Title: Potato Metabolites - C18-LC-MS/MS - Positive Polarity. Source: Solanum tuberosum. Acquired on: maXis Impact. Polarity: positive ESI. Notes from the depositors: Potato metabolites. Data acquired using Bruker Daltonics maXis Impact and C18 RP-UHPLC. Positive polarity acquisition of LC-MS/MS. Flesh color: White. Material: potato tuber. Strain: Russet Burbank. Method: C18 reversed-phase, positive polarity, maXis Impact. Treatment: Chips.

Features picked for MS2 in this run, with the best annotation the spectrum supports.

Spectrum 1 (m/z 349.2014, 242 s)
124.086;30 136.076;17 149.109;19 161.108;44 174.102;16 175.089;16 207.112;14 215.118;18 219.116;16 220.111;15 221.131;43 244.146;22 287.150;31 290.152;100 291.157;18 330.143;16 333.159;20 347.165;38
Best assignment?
Unassigned.

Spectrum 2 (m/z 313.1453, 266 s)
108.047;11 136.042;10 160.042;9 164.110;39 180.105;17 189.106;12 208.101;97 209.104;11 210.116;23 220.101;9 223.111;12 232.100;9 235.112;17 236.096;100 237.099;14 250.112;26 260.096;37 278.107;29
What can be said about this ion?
Unassigned.

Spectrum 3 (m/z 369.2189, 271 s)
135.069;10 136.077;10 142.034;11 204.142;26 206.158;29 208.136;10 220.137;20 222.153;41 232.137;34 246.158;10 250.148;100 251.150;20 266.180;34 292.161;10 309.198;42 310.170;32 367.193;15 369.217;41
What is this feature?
No annotation.

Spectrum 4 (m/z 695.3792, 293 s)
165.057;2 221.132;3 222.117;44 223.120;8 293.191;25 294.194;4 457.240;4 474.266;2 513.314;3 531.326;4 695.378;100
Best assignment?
No confident match or formula.

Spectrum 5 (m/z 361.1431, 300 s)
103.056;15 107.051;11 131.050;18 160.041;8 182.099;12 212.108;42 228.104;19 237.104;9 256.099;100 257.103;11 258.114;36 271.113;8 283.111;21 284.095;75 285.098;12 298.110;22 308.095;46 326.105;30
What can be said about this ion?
Unknown.

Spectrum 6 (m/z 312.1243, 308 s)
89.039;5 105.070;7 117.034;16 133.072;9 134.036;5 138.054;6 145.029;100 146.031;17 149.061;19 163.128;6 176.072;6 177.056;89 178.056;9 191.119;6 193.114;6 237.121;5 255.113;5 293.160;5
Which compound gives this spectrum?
Ion formula C18H18NO4+; adduct and structure open. (p = 0.97).
Peak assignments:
- 89.039 C7H5+
- 105.070 C8H9+
- 117.034 C8H5O+
- 138.054 C7H8NO2+
- 145.029 C9H5O2+
- 149.061 C9H9O2+
- 177.056 C13H7N+•
Structure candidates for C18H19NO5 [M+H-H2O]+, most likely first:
- 0.30 N-trans-Feruloyloctopamine, COc1cc(C=CC(=O)NCC(O)c2ccc(O)cc2)ccc1O
- 0.70 none of these

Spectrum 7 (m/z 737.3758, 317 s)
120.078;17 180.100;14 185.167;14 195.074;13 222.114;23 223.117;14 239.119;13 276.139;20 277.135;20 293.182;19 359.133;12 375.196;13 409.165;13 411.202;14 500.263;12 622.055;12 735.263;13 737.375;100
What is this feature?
No confident match or formula.

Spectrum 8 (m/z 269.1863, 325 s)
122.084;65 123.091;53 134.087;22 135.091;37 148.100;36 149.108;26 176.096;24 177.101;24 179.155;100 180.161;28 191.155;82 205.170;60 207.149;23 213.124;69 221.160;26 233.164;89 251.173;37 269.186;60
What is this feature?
Likely formula C14H24N2O3 ([M+H]+, ion C14H25N2O3+). Likely class: Diazines. (p = 0.96).
Peak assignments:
- 122.084 C7H10N2+•
- 123.091 C7H11N2+
- 148.100 C9H12N2+•
- 149.108 C9H13N2+
- 179.155 C11H19N2+ (loss of C3H6O3)
- 191.155 C12H19N2+ (loss of C2H6O3)
- 205.170 C13H21N2+ (loss of CH2O2 + H2O)
- 207.149 C12H19N2O+ (loss of C2H6O2)
- 213.124 C10H17N2O3+ (loss of C4H8)
- 233.164 C14H21N2O+ (loss of 2 H2O)
- 251.173 C14H23N2O2+ (loss of H2O)
- 269.186 precursor
